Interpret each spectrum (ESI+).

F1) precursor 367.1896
low abundance, 0-5%: m/z 147.0793 / 159.0790 [C11H11O+] / 171.0814 / 181.0997 [C14H13+] / 193.0998 [C15H13+] / 201.0892 / 205.1003 / 207.1137 / 223.1111 [C16H15O+] / 234.1401 / 237.1628 / 249.1260 [C18H17O+] / 250.1327 / 252.1456 / 283.1653
less abundant, 5-20%: m/z 131.0841 [C10H11+] / 211.1103 [C15H15O+] / 221.1317 [C17H17+] / 223.1462 [C17H19+] / 225.1296 / 233.1327 [C18H17+] / 235.1151 / 235.1464 [C18H19+] / 247.1456 [C19H19+] / 248.1213 / 249.1611 [C19H21+] / 264.1464 / 275.1407 [C20H19O+] / 281.1542 / 294.1562
abundant, 20-100%: m/z 251.1425 [C18H19O+] / 263.1420 [C19H19O+] / 265.1578 [C19H21O+] / 293.1531 [C20H21O2+] / 311.1641 [C20H23O3+] / 367.1902 [C23H27O4+ precursor]
Best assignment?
Ion formula C23H27O4+; adduct and structure open. Confidence 0.96. RT = 7.5 min

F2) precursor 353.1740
low abundance, 0-5%: m/z 145.1018 / 171.0804 [C12H11O+] / 220.1221 / 224.1166 / 233.1379 / 266.1608
less abundant, 5-20%: m/z 131.0868 / 173.0955 [C12H13O+] / 181.0992 [C14H13+] / 193.1026 / 207.1174 / 221.1307 [C17H17+] / 222.1395 / 223.1114 [C16H15O+] / 223.1508 / 225.1265 [C16H17O+] / 232.1240 / 236.1523 / 245.1325 [C19H17+] / 247.1476 [C19H19+] / 248.1188 [C18H16O+•] / 249.1252 [C18H17O+] / 250.1317 / 252.1453 / 264.1463 / 275.1428 [C20H19O+] / 281.1548 / 283.1687 [C19H23O2+] / 294.1597 [C20H22O2+•] / 311.1641 [C20H23O3+]
abundant, 20-100%: m/z 235.1487 / 251.1423 [C18H19O+] / 263.1414 [C19H19O+] / 265.1583 [C19H21O+] / 293.1523 [C20H21O2+] / 353.1746 [C22H25O4+ precursor]
Best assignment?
Ion formula C22H25O4+; adduct and structure open. Confidence 0.99. RT = 7.5 min

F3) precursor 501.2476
low abundance, 0-5%: m/z 131.0835 / 149.1011 / 157.0990 / 222.1400 / 245.1331 / 248.1543 / 249.1207 / 249.1429 / 323.1650
less abundant, 5-20%: m/z 109.0645 [C7H9O+] / 165.1250 / 179.1060 [C11H15O2+] / 181.0988 / 221.1279 / 223.1472 [C17H19+] / 233.1323 [C18H17+] / 247.1459 [C19H19+] / 264.1441 / 266.1595 / 275.1465 [C13H23O6+] / 281.1518 [C19H21O2+] / 283.1704 / 294.1558 / 351.1989 [C16H31O8+] / 353.1765 / 381.2050 [C24H29O4+] / 441.2291 / 483.3125
abundant, 20-100%: m/z 173.0959 [C12H13O+] / 235.1491 / 251.1425 [C18H19O+] / 263.1424 [C19H19O+] / 265.1602 / 293.1515 [C20H21O2+] / 311.1642 [C20H23O3+] / 501.2508 [C28H37O8+ precursor]
Annotation?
Ion formula C28H37O8+; adduct and structure open. Confidence 0.91. RT = 7.5 min

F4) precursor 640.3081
less abundant, 5-20%: m/z 106.0280 [C6H4NO+] / 133.0632 / 181.0988 / 183.1120 / 209.1318 [C16H17+] / 211.1091 / 224.1556 / 225.1292 / 225.1603 / 235.1439 / 249.1634 [C19H21+] / 251.1443 / 253.1200 [C17H17O2+] / 277.1589 [C20H21O+] / 285.1854 / 296.1667 / 313.1767 [C20H25O3+] / 360.1979 [C17H30NO7+] / 383.2119 / 390.2071 / 419.2012 / 436.2073 / 492.2444 / 506.2542 [C30H36NO6+] / 566.2761 / 580.2907 [C33H42NO8+] / 640.3047 [C35H46NO10+ precursor]
abundant, 20-100%: m/z 124.0384 [C6H6NO2+] / 133.1010 / 195.1155 [C15H15+] / 237.1630 [C18H21+] / 253.1566 [C18H21O+] / 265.1594 / 267.1741 [C19H23O+] / 295.1673 [C20H23O2+] / 418.2000 [C26H28NO4+]
Identity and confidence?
Likely formula C35H45NO10 ([M+H]+, ion C35H46NO10+). Likely class: Carboxylic acids and derivatives. Confidence 0.95. RT = 7.5 min

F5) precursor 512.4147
low abundance, 0-5%: m/z 134.0869 / 149.0977 / 181.0886 / 221.1416 / 223.1131 / 239.1427 / 281.1528
less abundant, 5-20%: m/z 89.0596 [C4H9O2+] / 173.0965 / 177.1108 [C8H17O4+] / 263.1458 / 265.1577 / 283.1710 / 293.1492 / 311.1590 / 328.2009 / 495.3896 [C26H55O8+]
abundant, 20-100%: m/z 133.0861 / 327.2004 [C14H31O8+] / 512.4167 [C26H58NO8+ precursor]
What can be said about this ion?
Likely formula C26H54O8 ([M+NH4]+, ion C26H58NO8+). Likely class: Organooxygen compounds. Confidence 0.92. RT = 7.5 min.
Chance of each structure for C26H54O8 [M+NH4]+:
Dodecylheptaglycol, CCCCCCCCCCCCOCCOCCOCCOCCOCCOCCOCCO 0.18
CCCCCCCCCCC(C)OCCOCCOCCOCCOCCOCCOCCO (in silico) 0.07
CCCCCCCC(CCCC)OCCOCCOCCOCCOCCOCCOCCO 0.06
not listed 0.69

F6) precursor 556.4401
low abundance, 0-5%: m/z 133.1090 / 265.1650 / 283.1668 / 539.4088
less abundant, 5-20%: m/z 177.1092 / 178.1148 / 221.1349 / 372.2385
abundant, 20-100%: m/z 89.0586 [C4H9O2+] / 133.0858 / 371.2279 [C16H35O9+] / 556.4379 [C28H62NO9+ precursor]
What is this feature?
Likely formula C28H58O9 ([M+NH4]+, ion C28H62NO9+). Likely class: Organooxygen compounds. Confidence 0.94. RT = 7.6 min.
Chance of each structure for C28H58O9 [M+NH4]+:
Octaethylene glycol monododecyl ether, CCCCCCCCCCCCOCCOCCOCCOCCOCCOCCOCCOCCO 0.52
CCCCCCCCCCC(C)OCCOCCOCCOCCOCCOCCOCCOCCO (in silico) 0.04
CCCCCCCCCC(CC)OCCOCCOCCOCCOCCOCCOCCOCCO (in silico) 0.03
not listed 0.41

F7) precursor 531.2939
low abundance, 0-5%: m/z 123.0772 / 167.0736 / 173.0599 [C11H9O2+] / 183.1181 / 187.0746 [C12H11O2+] / 203.0661 / 205.1216 [C13H17O2+] / 217.1218 / 249.1615 [C19H21+] / 295.1719 / 311.1653 / 319.1803
less abundant, 5-20%: m/z 123.0431 [C7H7O2+] / 151.1128 / 161.0959 [C11H13O+] / 175.0760 / 189.0921 / 211.1471 [C16H19+] / 239.1401 / 257.1531 [C17H21O2+] / 265.1535 / 281.1539 [C19H21O2+] / 283.1641 / 293.1530 [C20H21O2+] / 299.1611 [C19H23O3+] / 301.1798 [C19H25O3+] / 309.1482 [C20H21O3+] / 310.1517 / 313.1877 / 328.1590 / 363.1767 [C20H27O6+] / 435.3689 / 531.2881 [C30H43O8+ precursor]
abundant, 20-100%: m/z 275.1631 [C17H23O3+] / 327.1574 [C20H23O4+] / 345.1656
What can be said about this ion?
Ion formula C30H43O8+; adduct and structure open. Likely class: Prenol lipids. Confidence 0.98. RT = 7.6 min

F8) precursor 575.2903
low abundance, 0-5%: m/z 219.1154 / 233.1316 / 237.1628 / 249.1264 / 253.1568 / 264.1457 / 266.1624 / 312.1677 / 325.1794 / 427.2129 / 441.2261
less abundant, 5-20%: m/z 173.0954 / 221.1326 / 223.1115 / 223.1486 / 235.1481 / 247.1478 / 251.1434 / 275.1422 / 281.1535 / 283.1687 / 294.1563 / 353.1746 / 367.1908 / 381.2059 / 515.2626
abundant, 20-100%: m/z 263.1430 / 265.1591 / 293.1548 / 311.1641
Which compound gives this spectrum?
No confident match or formula. RT = 7.6 min

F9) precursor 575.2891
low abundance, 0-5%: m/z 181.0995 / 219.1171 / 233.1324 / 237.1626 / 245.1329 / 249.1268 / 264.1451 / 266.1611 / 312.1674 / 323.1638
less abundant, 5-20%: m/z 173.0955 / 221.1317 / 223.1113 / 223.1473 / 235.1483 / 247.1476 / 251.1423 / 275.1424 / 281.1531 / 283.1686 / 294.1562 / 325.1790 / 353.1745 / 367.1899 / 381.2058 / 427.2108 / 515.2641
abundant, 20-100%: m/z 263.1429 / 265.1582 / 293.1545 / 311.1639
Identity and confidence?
No annotation. RT = 7.6 min

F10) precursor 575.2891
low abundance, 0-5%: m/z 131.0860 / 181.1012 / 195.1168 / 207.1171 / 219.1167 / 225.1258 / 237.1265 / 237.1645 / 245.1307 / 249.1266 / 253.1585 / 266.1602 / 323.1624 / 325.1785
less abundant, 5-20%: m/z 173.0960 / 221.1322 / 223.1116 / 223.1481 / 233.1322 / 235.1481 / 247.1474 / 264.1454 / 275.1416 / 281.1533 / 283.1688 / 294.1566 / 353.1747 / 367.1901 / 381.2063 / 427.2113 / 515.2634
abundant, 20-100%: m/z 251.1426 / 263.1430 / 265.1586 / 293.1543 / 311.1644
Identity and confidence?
No confident match or formula. RT = 7.6 min

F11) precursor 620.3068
low abundance, 0-5%: m/z 131.0865
less abundant, 5-20%: m/z 124.0399 / 147.0783 / 175.1108 [C12H15O+] / 190.0917 / 207.1087 / 219.1148 [C17H15+] / 221.1356 / 223.1147 / 223.1504 / 233.1379 [C11H21O5+] / 235.1491 / 239.1419 [C17H19O+] / 241.1278 [C9H21O7+] / 247.1511 / 253.1278 [C10H21O7+] / 253.1616 / 264.1409 / 267.1665 / 275.1439 / 279.1448 / 281.1569 [C12H25O7+] / 294.1540 [C12H24NO7+] / 313.1771 [C20H25O3+] / 353.1677 / 381.2067 / 396.1883 / 455.2106
abundant, 20-100%: m/z 173.0948 [C12H13O+] / 251.1423 [C18H19O+] / 263.1423 [C19H19O+] / 265.1580 [C19H21O+] / 283.1719 / 293.1537 [C20H21O2+] / 311.1656 [C23H21N+•] / 395.1846 [C24H27O5+]
Which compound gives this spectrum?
Ion formula C32H46NO11+; adduct and structure open. Confidence 1.00. RT = 7.7 min

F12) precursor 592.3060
low abundance, 0-5%: m/z 131.0852 / 157.1013 / 219.1166 [C17H15+] / 223.1115 / 237.1625 / 249.1242 / 266.1594 / 323.1643 [C21H23O3+] / 337.1807 / 455.2457
less abundant, 5-20%: m/z 173.0959 [C12H13O+] / 221.1300 / 223.1477 [C17H19+] / 235.1476 [C18H19+] / 247.1480 [C19H19+] / 251.1425 [C18H19O+] / 264.1436 / 275.1427 [C20H19O+] / 281.1514 [C19H21O2+] / 283.1701 / 294.1583 / 314.1808 [C12H28NO8+] / 325.1797 [C21H25O3+] / 367.1926 [C16H31O9+] / 381.2064 [C24H29O4+] / 427.2122 [C28H29NO3+•] / 441.2278 / 515.2616 [C29H39O8+]
abundant, 20-100%: m/z 263.1432 [C19H19O+] / 265.1587 [C19H21O+] / 293.1533 [C20H21O2+] / 311.1637 [C20H23O3+] / 353.1734 [C22H25O4+]
Which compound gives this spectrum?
Likely formula C31H42O10 ([M+NH4]+, ion C31H46NO10+). Confidence 0.98. RT = 7.7 min

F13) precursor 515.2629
less abundant, 5-20%: m/z 109.0631 / 157.1014 [C12H13+] / 181.0976 / 195.1174 / 211.1143 / 221.1371 / 233.1303 [C18H17+] / 235.1476 [C18H19+] / 241.1600 / 245.1510 [C16H21O2+] / 247.1476 [C19H19+] / 249.1311 [C11H21O6+] / 250.1349 / 255.1750 / 266.1647 / 284.1732 / 294.1536 / 312.1638 / 325.1766 [C21H25O3+] / 337.1815 / 381.2044 [C24H29O4+] / 428.2071
abundant, 20-100%: m/z 173.0975 / 223.1109 [C16H15O+] / 223.1479 [C17H19+] / 251.1426 [C18H19O+] / 263.1413 [C19H19O+] / 265.1569 [C19H21O+] / 275.1436 / 281.1530 [C19H21O2+] / 283.1689 [C19H23O2+] / 293.1514 [C20H21O2+] / 311.1635 [C20H23O3+] / 367.1889 [C23H27O4+] / 427.2137 / 515.2603 [C29H39O8+ precursor]
What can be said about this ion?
Ion formula C29H39O8+; adduct and structure open. Confidence 0.97. RT = 7.7 min

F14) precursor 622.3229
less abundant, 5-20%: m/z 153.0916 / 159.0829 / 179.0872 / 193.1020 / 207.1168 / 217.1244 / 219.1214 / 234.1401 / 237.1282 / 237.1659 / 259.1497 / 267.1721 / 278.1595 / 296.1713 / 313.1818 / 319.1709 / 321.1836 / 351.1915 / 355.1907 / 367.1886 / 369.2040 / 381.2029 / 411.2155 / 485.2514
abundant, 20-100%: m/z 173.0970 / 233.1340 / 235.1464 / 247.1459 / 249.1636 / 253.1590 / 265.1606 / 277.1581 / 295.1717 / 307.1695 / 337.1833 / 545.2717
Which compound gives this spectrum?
Unknown. RT = 7.8 min

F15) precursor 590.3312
low abundance, 0-5%: m/z 225.1259 / 253.1208 [C17H17O2+] / 277.1586 [C20H21O+] / 285.1801 / 355.1917
less abundant, 5-20%: m/z 267.1732 [C19H23O+] / 314.1821
abundant, 20-100%: m/z 295.1682 [C20H23O2+] / 313.1784 [C20H25O3+]
Best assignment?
Likely formula C32H44O9 ([M+NH4]+, ion C32H48NO9+). Confidence 0.97. RT = 7.8 min

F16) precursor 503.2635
low abundance, 0-5%: m/z 165.1273 / 175.1109 [C12H15O+] / 251.1423 [C18H19O+] / 268.1765 / 450.3079 / 453.3408
less abundant, 5-20%: m/z 133.1003 / 177.1272 [C12H17O+] / 195.1173 / 209.1344 / 211.1109 [C15H15O+] / 225.1269 [C16H17O+] / 225.1646 / 249.1608 / 253.1198 [C17H17O2+] / 265.1588 [C19H21O+] / 277.1579 [C20H21O+] / 285.1841 [C19H25O2+] / 296.1719 / 297.1843 [C20H25O2+] / 313.1782 [C20H25O3+] / 327.1928 [C21H27O3+] / 355.1895 [C22H27O4+] / 359.2038 [C18H31O7+] / 373.1996 [C22H29O5+] / 383.2227 / 443.2436 / 469.3239 / 485.3463 / 486.3516
abundant, 20-100%: m/z 237.1631 [C18H21+] / 253.1567 [C18H21O+] / 267.1739 [C19H23O+] / 295.1685 [C20H23O2+] / 468.3177 / 503.2635 [C28H39O8+ precursor]
Best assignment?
Ion formula C28H39O8+; adduct and structure open. Likely class: Prenol lipids. Confidence 0.97. RT = 7.9 min

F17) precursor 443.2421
low abundance, 0-5%: m/z 189.1264 [C13H17O+] / 223.1103 / 224.1537 / 235.1105 [C17H15O+] / 235.1443 / 238.1660 / 251.1757 / 252.1482 / 425.3555
less abundant, 5-20%: m/z 133.0641 [C9H9O+] / 165.0900 [C10H13O2+] / 181.1012 [C14H13+] / 195.1163 [C15H15+] / 207.1154 [C16H15+] / 209.1300 / 211.1101 [C15H15O+] / 223.1485 / 225.1249 / 225.1643 / 249.1628 [C19H21+] / 253.1215 [C17H17O2+] / 265.1570 [C19H21O+] / 268.1761 / 277.1565 [C20H21O+] / 285.1842 [C19H25O2+] / 296.1726 / 313.1799 [C20H25O3+] / 327.1949 [C21H27O3+] / 355.1866 [C22H27O4+] / 383.2215 [C24H31O4+] / 443.2431 [C26H35O6+ precursor]
abundant, 20-100%: m/z 133.1006 / 237.1618 [C18H21+] / 253.1567 [C18H21O+] / 267.1732 [C19H23O+] / 295.1677 [C20H23O2+]
Best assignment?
Ion formula C26H35O6+; adduct and structure open. Confidence 0.91. RT = 8.0 min

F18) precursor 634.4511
low abundance, 0-5%: m/z 149.0956 [C10H13O+] / 167.1050 [C10H15O2+] / 175.0940 / 178.1101 / 191.1065 [C12H15O2+] / 211.1293 / 219.1203 / 255.1566 [C14H23O4+] / 283.1677 / 292.2342 / 295.1710 / 313.1769 [C20H25O3+] / 317.2393
less abundant, 5-20%: m/z 71.0851 [C5H11+] / 85.1007 [C6H13+] / 87.0419 / 121.0636 [C8H9O+] / 127.1462 / 131.0712 / 147.0797 [C10H11O+] / 165.0883 / 209.1175 [C12H17O3+] / 221.1364 [C10H21O5+] / 247.2043 [C17H27O+] / 265.1648 [C12H25O6+] / 273.2200 [C19H29O+] / 309.1873 / 335.2569 [C21H35O3+] / 491.2812 [C24H43O10+] / 618.4196 [C32H60NO10+]
abundant, 20-100%: m/z 89.0589 [C4H9O2+] / 133.0847 [C6H13O3+] / 177.1107 [C8H17O4+] / 291.2329 / 617.4236 [C33H61O10+] / 634.4480 [C33H64NO10+ precursor]
What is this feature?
[M+NH4]+ of C33H60O10: Nonoxynol-9, CCCCCCCCCc1ccc(OCCOCCOCCOCCOCCOCCOCCOCCOCCO)cc1, or an isomer much like it. Confidence 0.99. RT = 8.0 min.
Chance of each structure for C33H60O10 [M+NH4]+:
Nonoxynol-9, CCCCCCCCCc1ccc(OCCOCCOCCOCCOCCOCCOCCOCCOCCO)cc1 0.20
CCCCCCC(C)(C)c1ccc(OCCOCCOCCOCCOCCOCCOCCOCCOCCO)cc1 0.07
CCC(C)CC(C)(CC)c1ccc(OCCOCCOCCOCCOCCOCCOCCOCCOCCO)cc1 0.03
not listed 0.70

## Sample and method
Sample origin: Euphorbia myrsinites
Mass spectrometer: Maxis II q-TOF
Preparation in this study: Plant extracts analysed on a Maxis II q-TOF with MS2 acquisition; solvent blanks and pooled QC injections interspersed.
Data set: Various plant parts
Accession: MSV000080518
